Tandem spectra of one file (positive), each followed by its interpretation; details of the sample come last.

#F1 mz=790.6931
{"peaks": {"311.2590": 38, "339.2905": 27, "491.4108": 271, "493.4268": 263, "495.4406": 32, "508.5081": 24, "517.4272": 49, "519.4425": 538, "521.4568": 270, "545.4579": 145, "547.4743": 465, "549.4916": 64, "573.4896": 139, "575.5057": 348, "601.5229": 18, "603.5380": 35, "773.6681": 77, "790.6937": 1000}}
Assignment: [M+NH4]+ of TG 46:3, C49H88O6 (rule-based lipid annotation). Sum composition; the individual chains are not resolved. Eluted at 9.7 min.
Peaks: 311.2590 = C19H35O3+ | 339.2905 = C21H39O3+ | 491.4108 = C31H55O4+ | 493.4268 = C31H57O4+ | 495.4406 = C31H59O4+ | 508.5081 = C33H66NO2+ | 517.4272 = C33H57O4+ | 519.4425 = C33H59O4+ | 521.4568 = C33H61O4+ | 545.4579 = C35H61O4+ | 547.4743 = C35H63O4+ | 573.4896 = C37H65O4+ | 575.5057 = C37H67O4+ | 603.5380 = C39H71O4+ | 773.6681 = C49H89O6+ (loss of NH3) | 790.6937 = precursor

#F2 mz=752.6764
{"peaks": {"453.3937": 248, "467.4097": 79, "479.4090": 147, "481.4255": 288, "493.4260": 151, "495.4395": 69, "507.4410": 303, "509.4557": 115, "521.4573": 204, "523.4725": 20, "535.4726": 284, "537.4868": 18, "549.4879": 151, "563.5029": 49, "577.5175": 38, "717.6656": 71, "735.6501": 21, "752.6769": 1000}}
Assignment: The ion is C46H90NO6+. Class: Glycerolipids. (p = 1.00). Eluted at 9.7 min.
Peaks: 453.3937 = C28H53O4+ | 467.4097 = C29H55O4+ | 479.4090 = C30H55O4+ | 481.4255 = C30H57O4+ | 493.4260 = C31H57O4+ | 495.4395 = C31H59O4+ | 507.4410 = C32H59O4+ | 509.4557 = C32H61O4+ | 521.4573 = C33H61O4+ | 523.4725 = C33H63O4+ | 535.4726 = C34H63O4+ | 537.4868 = C34H65O4+ | 549.4879 = C35H65O4+ | 563.5029 = C36H67O4+ | 577.5175 = C37H69O4+ | 717.6656 = C46H87NO4+• | 735.6501 = C46H87O6+ (loss of NH3) | 752.6769 = precursor

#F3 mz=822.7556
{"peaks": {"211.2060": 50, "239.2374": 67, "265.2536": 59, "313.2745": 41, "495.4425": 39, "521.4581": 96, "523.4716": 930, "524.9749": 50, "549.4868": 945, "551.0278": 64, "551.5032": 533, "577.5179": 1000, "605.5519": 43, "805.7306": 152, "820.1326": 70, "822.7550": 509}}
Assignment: triacylglycerol; TG 48:1; C51H96O6; [M+NH4]+. Eluted at 10.3 min.
Peaks: 211.2060 = C14H27O+ | 239.2374 = C16H31O+ | 265.2536 = C18H33O+ | 313.2745 = C19H37O3+ | 521.4581 = C33H61O4+ | 523.4716 = C33H63O4+ | 549.4868 = C35H65O4+ | 551.5032 = C35H67O4+ | 577.5179 = C37H69O4+ | 605.5519 = C39H73O4+ | 805.7306 = C51H97O6+ (loss of NH3) | 822.7550 = precursor

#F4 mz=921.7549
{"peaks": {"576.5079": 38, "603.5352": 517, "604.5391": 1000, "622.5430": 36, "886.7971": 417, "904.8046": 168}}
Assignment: Tentative composition C57H102NaO7+. Eluted at 9.6 min.

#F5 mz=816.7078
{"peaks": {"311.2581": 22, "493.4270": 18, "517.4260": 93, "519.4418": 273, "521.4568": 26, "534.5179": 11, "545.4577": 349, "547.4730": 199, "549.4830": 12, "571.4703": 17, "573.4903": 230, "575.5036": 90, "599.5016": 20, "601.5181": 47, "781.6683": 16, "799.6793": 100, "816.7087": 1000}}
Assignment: Level 3: TG 48:4 | C51H90O6 | [M+NH4]+. Sum composition; the individual chains are not resolved. Eluted at 9.7 min.
Peaks: 311.2581 = C19H35O3+ | 493.4270 = C31H57O4+ | 517.4260 = C33H57O4+ | 519.4418 = C33H59O4+ | 521.4568 = C33H61O4+ | 545.4577 = C35H61O4+ | 547.4730 = C35H63O4+ | 571.4703 = C37H63O4+ | 573.4903 = C37H65O4+ | 575.5036 = C37H67O4+ | 599.5016 = C39H67O4+ | 601.5181 = C39H69O4+ | 781.6683 = C51H89O5+ (loss of H2O + NH3) | 799.6793 = C51H91O6+ (loss of NH3) | 816.7087 = precursor

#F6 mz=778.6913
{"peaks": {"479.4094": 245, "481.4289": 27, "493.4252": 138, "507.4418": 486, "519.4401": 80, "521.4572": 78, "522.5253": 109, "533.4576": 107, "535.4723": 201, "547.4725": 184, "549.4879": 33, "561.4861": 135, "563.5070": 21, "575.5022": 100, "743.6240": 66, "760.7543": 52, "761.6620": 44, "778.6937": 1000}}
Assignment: The ion is C48H92NO6+. Class: Glycerolipids. (p = 1.00). Eluted at 9.7 min.
Peaks: 479.4094 = C30H55O4+ | 493.4252 = C31H57O4+ | 507.4418 = C32H59O4+ | 519.4401 = C33H59O4+ | 521.4572 = C33H61O4+ | 522.5253 = C34H68NO2+ | 533.4576 = C34H61O4+ | 535.4723 = C34H63O4+ | 547.4725 = C35H63O4+ | 549.4879 = C35H65O4+ | 561.4861 = C36H65O4+ | 575.5022 = C37H67O4+ | 761.6620 = C48H89O6+ (loss of NH3) | 778.6937 = precursor

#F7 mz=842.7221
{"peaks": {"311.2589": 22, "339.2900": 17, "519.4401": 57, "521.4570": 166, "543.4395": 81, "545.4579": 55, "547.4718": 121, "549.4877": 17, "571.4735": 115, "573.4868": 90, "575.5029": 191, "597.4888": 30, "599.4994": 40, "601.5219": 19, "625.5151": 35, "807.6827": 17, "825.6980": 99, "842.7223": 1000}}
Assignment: Level 3: TG 50:5 | C53H92O6 | [M+NH4]+. Eluted at 9.8 min.
Peaks: 311.2589 = C19H35O3+ | 339.2900 = C21H39O3+ | 519.4401 = C33H59O4+ | 521.4570 = C33H61O4+ | 543.4395 = C35H59O4+ | 545.4579 = C35H61O4+ | 547.4718 = C35H63O4+ | 549.4877 = C35H65O4+ | 571.4735 = C37H63O4+ | 573.4868 = C37H65O4+ | 575.5029 = C37H67O4+ | 597.4888 = C39H65O4+ | 601.5219 = C39H69O4+ | 807.6827 = C53H91O5+ (loss of H2O + NH3) | 825.6980 = C53H93O6+ (loss of NH3) | 842.7223 = precursor

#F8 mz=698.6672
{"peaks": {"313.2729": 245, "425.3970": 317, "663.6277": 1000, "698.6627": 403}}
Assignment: Level 3: DG 16:0_24:0 | C43H84O5 | [M+NH4]+. Eluted at 9.6 min.
Peaks: 313.2729 = C19H37O3+ | 425.3970 = C27H53O3+ | 663.6277 = C43H83O4+ (loss of H2O + NH3) | 698.6627 = precursor

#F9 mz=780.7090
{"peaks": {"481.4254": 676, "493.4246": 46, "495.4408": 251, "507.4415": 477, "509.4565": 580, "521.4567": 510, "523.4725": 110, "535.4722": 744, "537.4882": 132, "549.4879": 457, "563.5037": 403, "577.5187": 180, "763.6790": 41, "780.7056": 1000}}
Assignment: Level 3: TG 45:1 | C48H90O6 | [M+NH4]+. Eluted at 10.0 min.
Peaks: 481.4254 = C30H57O4+ | 493.4246 = C31H57O4+ | 495.4408 = C31H59O4+ | 507.4415 = C32H59O4+ | 509.4565 = C32H61O4+ | 521.4567 = C33H61O4+ | 523.4725 = C33H63O4+ | 535.4722 = C34H63O4+ | 537.4882 = C34H65O4+ | 549.4879 = C35H65O4+ | 563.5037 = C36H67O4+ | 577.5187 = C37H69O4+ | 763.6790 = C48H91O6+ (loss of NH3) | 780.7056 = precursor

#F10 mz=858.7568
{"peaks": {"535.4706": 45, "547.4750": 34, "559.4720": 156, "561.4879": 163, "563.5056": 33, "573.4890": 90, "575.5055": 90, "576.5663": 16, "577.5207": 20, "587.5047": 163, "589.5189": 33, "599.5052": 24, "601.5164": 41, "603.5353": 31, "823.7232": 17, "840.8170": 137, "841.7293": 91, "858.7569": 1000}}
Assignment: Level 3: TG 51:4 | C54H96O6 | [M+NH4]+. Eluted at 10.1 min.
Peaks: 535.4706 = C34H63O4+ | 547.4750 = C35H63O4+ | 559.4720 = C36H63O4+ | 561.4879 = C36H65O4+ | 563.5056 = C36H67O4+ | 573.4890 = C37H65O4+ | 575.5055 = C37H67O4+ | 577.5207 = C37H69O4+ | 587.5047 = C38H67O4+ | 589.5189 = C38H69O4+ | 599.5052 = C39H67O4+ | 601.5164 = C39H69O4+ | 603.5353 = C39H71O4+ | 841.7293 = C54H97O6+ (loss of NH3) | 858.7569 = precursor

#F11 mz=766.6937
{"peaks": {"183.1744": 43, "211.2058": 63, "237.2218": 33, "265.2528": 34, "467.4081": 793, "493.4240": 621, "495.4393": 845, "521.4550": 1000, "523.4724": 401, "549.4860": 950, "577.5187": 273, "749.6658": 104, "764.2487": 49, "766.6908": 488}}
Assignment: [M+NH4]+ of TG 44:1, C47H88O6 (rule-based lipid annotation). Eluted at 9.8 min.
Peaks: 183.1744 = C12H23O+ | 211.2058 = C14H27O+ | 467.4081 = C29H55O4+ | 493.4240 = C31H57O4+ | 495.4393 = C31H59O4+ | 521.4550 = C33H61O4+ | 523.4724 = C33H63O4+ | 549.4860 = C35H65O4+ | 577.5187 = C37H69O4+ | 749.6658 = C47H89O6+ (loss of NH3) | 766.6908 = precursor

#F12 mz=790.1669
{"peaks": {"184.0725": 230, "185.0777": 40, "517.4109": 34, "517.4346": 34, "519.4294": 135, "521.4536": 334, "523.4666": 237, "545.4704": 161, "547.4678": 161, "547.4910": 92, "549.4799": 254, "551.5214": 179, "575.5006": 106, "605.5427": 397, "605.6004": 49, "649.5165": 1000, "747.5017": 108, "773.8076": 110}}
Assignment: No confident match or formula. Eluted at 9.9 min.

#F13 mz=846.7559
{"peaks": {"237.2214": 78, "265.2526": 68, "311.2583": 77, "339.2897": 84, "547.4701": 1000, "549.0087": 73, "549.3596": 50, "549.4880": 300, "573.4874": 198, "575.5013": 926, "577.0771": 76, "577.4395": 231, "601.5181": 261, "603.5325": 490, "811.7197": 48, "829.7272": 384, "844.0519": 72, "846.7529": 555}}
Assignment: Level 3: TG 50:3 | C53H96O6 | [M+NH4]+. Eluted at 10.1 min.
Peaks: 237.2214 = C16H29O+ | 265.2526 = C18H33O+ | 311.2583 = C19H35O3+ | 339.2897 = C21H39O3+ | 547.4701 = C35H63O4+ | 549.4880 = C35H65O4+ | 573.4874 = C37H65O4+ | 575.5013 = C37H67O4+ | 601.5181 = C39H69O4+ | 603.5325 = C39H71O4+ | 811.7197 = C53H95O5+ (loss of H2O + NH3) | 829.7272 = C53H97O6+ (loss of NH3) | 846.7529 = precursor

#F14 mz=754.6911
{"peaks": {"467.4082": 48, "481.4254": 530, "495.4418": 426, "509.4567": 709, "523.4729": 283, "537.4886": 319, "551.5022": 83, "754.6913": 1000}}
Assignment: Lipid: TG 43:0 (C46H88O6, [M+NH4]+). Sum composition; the individual chains are not resolved. Eluted at 9.9 min.
Peaks: 467.4082 = C29H55O4+ | 481.4254 = C30H57O4+ | 495.4418 = C31H59O4+ | 509.4567 = C32H61O4+ | 523.4729 = C33H63O4+ | 537.4886 = C34H65O4+ | 551.5022 = C35H67O4+ | 754.6913 = precursor

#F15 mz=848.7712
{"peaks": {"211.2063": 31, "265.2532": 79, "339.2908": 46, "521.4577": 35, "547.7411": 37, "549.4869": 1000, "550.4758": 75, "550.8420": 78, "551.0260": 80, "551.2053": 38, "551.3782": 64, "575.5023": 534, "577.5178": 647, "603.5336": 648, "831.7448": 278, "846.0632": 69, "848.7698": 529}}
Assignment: Lipid: TG 50:2 (C53H98O6, [M+NH4]+). Only the total of carbons and double bonds is known. Eluted at 10.3 min.
Peaks: 265.2532 = C18H33O+ | 339.2908 = C21H39O3+ | 549.4869 = C35H65O4+ | 575.5023 = C37H67O4+ | 577.5178 = C37H69O4+ | 603.5336 = C39H71O4+ | 831.7448 = C53H99O6+ (loss of NH3) | 848.7698 = precursor

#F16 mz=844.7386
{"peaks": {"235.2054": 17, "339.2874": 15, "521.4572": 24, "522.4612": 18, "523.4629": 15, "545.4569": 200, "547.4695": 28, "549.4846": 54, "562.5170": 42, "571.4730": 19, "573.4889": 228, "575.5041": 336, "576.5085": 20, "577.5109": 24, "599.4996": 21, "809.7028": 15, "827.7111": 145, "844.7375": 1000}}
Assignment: triacylglycerol; TG 50:4; C53H94O6; [M+NH4]+. Sum composition; the individual chains are not resolved. Eluted at 9.8 min.
Peaks: 235.2054 = C16H27O+ | 339.2874 = C21H39O3+ | 521.4572 = C33H61O4+ | 545.4569 = C35H61O4+ | 547.4695 = C35H63O4+ | 549.4846 = C35H65O4+ | 562.5170 = C36H68NO3+ | 571.4730 = C37H63O4+ | 573.4889 = C37H65O4+ | 575.5041 = C37H67O4+ | 809.7028 = C53H93O5+ (loss of H2O + NH3) | 827.7111 = C53H95O6+ (loss of NH3) | 844.7375 = precursor

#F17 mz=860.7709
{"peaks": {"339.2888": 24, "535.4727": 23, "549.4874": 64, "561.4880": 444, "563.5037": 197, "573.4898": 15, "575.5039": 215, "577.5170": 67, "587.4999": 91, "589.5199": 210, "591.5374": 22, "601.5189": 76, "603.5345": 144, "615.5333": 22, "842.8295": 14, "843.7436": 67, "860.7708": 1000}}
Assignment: [M+NH4]+ of TG 51:3, C54H98O6 (rule-based lipid annotation). Only the total of carbons and double bonds is known. Eluted at 10.3 min.
Peaks: 339.2888 = C21H39O3+ | 535.4727 = C34H63O4+ | 549.4874 = C35H65O4+ | 561.4880 = C36H65O4+ | 563.5037 = C36H67O4+ | 575.5039 = C37H67O4+ | 577.5170 = C37H69O4+ | 587.4999 = C38H67O4+ | 589.5199 = C38H69O4+ | 591.5374 = C38H71O4+ | 601.5189 = C39H69O4+ | 603.5345 = C39H71O4+ | 615.5333 = C40H71O4+ | 843.7436 = C54H99O6+ (loss of NH3) | 860.7708 = precursor

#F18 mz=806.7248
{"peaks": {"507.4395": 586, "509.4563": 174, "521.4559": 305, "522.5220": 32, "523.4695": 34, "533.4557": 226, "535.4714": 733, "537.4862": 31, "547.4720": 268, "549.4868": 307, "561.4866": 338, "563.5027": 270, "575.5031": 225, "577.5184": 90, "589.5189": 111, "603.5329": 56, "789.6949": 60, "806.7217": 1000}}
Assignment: Level 3: TG 47:2 | C50H92O6 | [M+NH4]+. Eluted at 10.0 min.
Peaks: 507.4395 = C32H59O4+ | 509.4563 = C32H61O4+ | 521.4559 = C33H61O4+ | 522.5220 = C34H68NO2+ | 523.4695 = C33H63O4+ | 533.4557 = C34H61O4+ | 535.4714 = C34H63O4+ | 537.4862 = C34H65O4+ | 547.4720 = C35H63O4+ | 549.4868 = C35H65O4+ | 561.4866 = C36H65O4+ | 563.5027 = C36H67O4+ | 575.5031 = C37H67O4+ | 577.5184 = C37H69O4+ | 589.5189 = C38H69O4+ | 603.5329 = C39H71O4+ | 789.6949 = C50H93O6+ (loss of NH3) | 806.7217 = precursor

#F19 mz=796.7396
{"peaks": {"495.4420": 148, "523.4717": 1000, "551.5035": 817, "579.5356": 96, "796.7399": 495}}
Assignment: [M+NH4]+ of TG 46:0, C49H94O6 (rule-based lipid annotation). Only the total of carbons and double bonds is known. Eluted at 10.3 min.
Peaks: 495.4420 = C31H59O4+ | 523.4717 = C33H63O4+ | 551.5035 = C35H67O4+ | 579.5356 = C37H71O4+ | 796.7399 = precursor

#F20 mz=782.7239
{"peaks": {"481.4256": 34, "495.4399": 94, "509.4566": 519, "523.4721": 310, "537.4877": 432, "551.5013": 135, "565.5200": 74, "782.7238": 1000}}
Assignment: [M+NH4]+ of TG 45:0, C48H92O6 (rule-based lipid annotation). Sum composition; the individual chains are not resolved. Eluted at 10.2 min.
Peaks: 481.4256 = C30H57O4+ | 495.4399 = C31H59O4+ | 509.4566 = C32H61O4+ | 523.4721 = C33H63O4+ | 537.4877 = C34H65O4+ | 551.5013 = C35H67O4+ | 565.5200 = C36H69O4+ | 782.7238 = precursor

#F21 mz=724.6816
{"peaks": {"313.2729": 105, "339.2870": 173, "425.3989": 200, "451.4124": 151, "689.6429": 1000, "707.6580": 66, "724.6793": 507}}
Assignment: diacylglycerol; DG 42:1; C45H86O5; [M+NH4]+. Eluted at 9.6 min.
Peaks: 313.2729 = C19H37O3+ | 425.3989 = C27H53O3+ | 451.4124 = C29H55O3+ | 689.6429 = C45H85O4+ (loss of H2O + NH3) | 707.6580 = C45H87O5+ (loss of NH3) | 724.6793 = precursor

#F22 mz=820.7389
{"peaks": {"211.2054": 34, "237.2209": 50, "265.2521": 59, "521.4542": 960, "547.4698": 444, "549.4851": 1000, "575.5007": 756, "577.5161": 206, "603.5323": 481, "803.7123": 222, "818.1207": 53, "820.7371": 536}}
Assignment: [M+NH4]+ of TG 48:2, C51H94O6 (rule-based lipid annotation). Sum composition; the individual chains are not resolved. Eluted at 10.1 min.
Peaks: 237.2209 = C16H29O+ | 265.2521 = C18H33O+ | 521.4542 = C33H61O4+ | 547.4698 = C35H63O4+ | 549.4851 = C35H65O4+ | 575.5007 = C37H67O4+ | 577.5161 = C37H69O4+ | 603.5323 = C39H71O4+ | 803.7123 = C51H95O6+ (loss of NH3) | 820.7371 = precursor

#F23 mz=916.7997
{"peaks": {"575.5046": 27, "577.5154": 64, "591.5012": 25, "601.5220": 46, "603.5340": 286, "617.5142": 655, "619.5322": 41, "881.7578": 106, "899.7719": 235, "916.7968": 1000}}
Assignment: Likely formula C57H102O7 ([M+NH4]+, ion C57H106NO7+). (p = 0.99). Eluted at 9.6 min.
Peaks: 575.5046 = C37H67O4+ | 601.5220 = C39H69O4+ | 603.5340 = C39H71O4+ | 617.5142 = C39H69O5+ | 619.5322 = C39H71O5+ | 881.7578 = C57H101O6+ (loss of H2O + NH3) | 899.7719 = C57H103O7+ (loss of NH3) | 916.7968 = precursor

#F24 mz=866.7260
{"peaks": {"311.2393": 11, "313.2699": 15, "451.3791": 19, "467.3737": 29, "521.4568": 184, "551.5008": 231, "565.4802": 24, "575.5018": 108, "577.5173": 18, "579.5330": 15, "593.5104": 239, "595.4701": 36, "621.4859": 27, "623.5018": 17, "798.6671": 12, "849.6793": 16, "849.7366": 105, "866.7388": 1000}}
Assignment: [M+NH4]+ of TG 52:7, C55H92O6 (rule-based lipid annotation). Only the total of carbons and double bonds is known. Eluted at 9.8 min.
Peaks: 451.3791 = C28H51O4+ | 467.3737 = C28H51O5+ | 521.4568 = C33H61O4+ | 551.5008 = C35H67O4+ | 565.4802 = C35H65O5+ | 575.5018 = C37H67O4+ | 577.5173 = C37H69O4+ | 579.5330 = C37H71O4+ | 593.5104 = C37H69O5+ | 595.4701 = C39H63O4+ | 621.4859 = C41H65O4+ | 623.5018 = C41H67O4+

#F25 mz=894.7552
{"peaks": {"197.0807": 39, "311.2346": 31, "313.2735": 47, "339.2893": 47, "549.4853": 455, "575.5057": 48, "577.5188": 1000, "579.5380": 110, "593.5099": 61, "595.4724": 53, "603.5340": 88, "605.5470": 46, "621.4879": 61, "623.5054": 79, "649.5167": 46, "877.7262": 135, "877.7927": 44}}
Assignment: triacylglycerol; TG 54:7; C57H96O6; [M+NH4]+. Eluted at 10.1 min.
Peaks: 313.2735 = C19H37O3+ | 339.2893 = C21H39O3+ | 549.4853 = C35H65O4+ | 577.5188 = C37H69O4+ | 595.4724 = C39H63O4+ | 603.5340 = C39H71O4+ | 605.5470 = C39H73O4+ | 621.4879 = C41H65O4+ | 623.5054 = C41H67O4+ | 649.5167 = C43H69O4+ | 877.7262 = C57H97O6+ (loss of NH3)

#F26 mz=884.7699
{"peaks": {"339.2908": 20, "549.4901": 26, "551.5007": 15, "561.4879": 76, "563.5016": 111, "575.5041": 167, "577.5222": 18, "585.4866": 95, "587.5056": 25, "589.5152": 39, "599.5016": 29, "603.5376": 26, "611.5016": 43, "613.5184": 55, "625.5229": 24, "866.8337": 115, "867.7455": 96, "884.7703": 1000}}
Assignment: Lipid: TG 53:5 (C56H98O6, [M+NH4]+). Only the total of carbons and double bonds is known. Eluted at 10.2 min.
Peaks: 339.2908 = C21H39O3+ | 551.5007 = C35H67O4+ | 561.4879 = C36H65O4+ | 563.5016 = C36H67O4+ | 575.5041 = C37H67O4+ | 585.4866 = C38H65O4+ | 587.5056 = C38H67O4+ | 599.5016 = C39H67O4+ | 603.5376 = C39H71O4+ | 611.5016 = C40H67O4+ | 613.5184 = C40H69O4+ | 867.7455 = C56H99O6+ (loss of NH3) | 884.7703 = precursor

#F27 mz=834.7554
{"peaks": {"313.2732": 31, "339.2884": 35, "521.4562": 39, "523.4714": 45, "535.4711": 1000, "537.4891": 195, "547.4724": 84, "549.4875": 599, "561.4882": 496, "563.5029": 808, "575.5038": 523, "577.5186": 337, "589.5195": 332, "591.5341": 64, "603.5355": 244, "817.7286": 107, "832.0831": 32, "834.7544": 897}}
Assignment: [M+NH4]+ of TG 49:2, C52H96O6 (rule-based lipid annotation). Sum composition; the individual chains are not resolved. Eluted at 10.3 min.
Peaks: 523.4714 = C33H63O4+ | 535.4711 = C34H63O4+ | 537.4891 = C34H65O4+ | 547.4724 = C35H63O4+ | 549.4875 = C35H65O4+ | 561.4882 = C36H65O4+ | 563.5029 = C36H67O4+ | 575.5038 = C37H67O4+ | 577.5186 = C37H69O4+ | 589.5195 = C38H69O4+ | 591.5341 = C38H71O4+ | 603.5355 = C39H71O4+ | 817.7286 = C52H97O6+ (loss of NH3) | 834.7544 = precursor

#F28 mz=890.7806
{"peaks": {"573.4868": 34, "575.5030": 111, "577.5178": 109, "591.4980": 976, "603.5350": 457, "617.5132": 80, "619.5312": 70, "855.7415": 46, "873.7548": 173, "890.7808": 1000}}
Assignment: Tentative composition C55H104NO7+. Eluted at 9.6 min.
Peaks: 575.5030 = C37H67O4+ | 577.5178 = C37H69O4+ | 591.4980 = C37H67O5+ | 603.5350 = C39H71O4+ | 617.5132 = C39H69O5+ | 619.5312 = C39H71O5+ | 855.7415 = C55H99O6+ (loss of H2O + NH3) | 873.7548 = C55H101O7+ (loss of NH3) | 890.7808 = precursor

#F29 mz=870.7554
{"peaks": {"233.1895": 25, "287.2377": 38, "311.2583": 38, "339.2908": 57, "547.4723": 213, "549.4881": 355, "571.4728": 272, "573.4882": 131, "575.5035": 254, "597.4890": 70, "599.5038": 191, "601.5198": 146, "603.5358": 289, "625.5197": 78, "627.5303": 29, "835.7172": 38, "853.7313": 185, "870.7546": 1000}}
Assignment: Lipid: TG 52:5 (C55H96O6, [M+NH4]+). Eluted at 10.1 min.
Peaks: 233.1895 = C16H25O+ | 287.2377 = C20H31O+ | 311.2583 = C19H35O3+ | 339.2908 = C21H39O3+ | 547.4723 = C35H63O4+ | 549.4881 = C35H65O4+ | 571.4728 = C37H63O4+ | 573.4882 = C37H65O4+ | 575.5035 = C37H67O4+ | 597.4890 = C39H65O4+ | 599.5038 = C39H67O4+ | 601.5198 = C39H69O4+ | 603.5358 = C39H71O4+ | 625.5197 = C41H69O4+ | 835.7172 = C55H95O5+ (loss of H2O + NH3) | 853.7313 = C55H97O6+ (loss of NH3) | 870.7546 = precursor

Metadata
Source: Homo sapiens
Genotype: PNPLA3 wild type overexpression
Dose: 200 µM oleate for 24 h
Strain: HuH-7_Lok
Treatment: BSA-oleate
Medium: delipidated serum DMEM
Material: HuH-7_Lok liver cell line cells
Study: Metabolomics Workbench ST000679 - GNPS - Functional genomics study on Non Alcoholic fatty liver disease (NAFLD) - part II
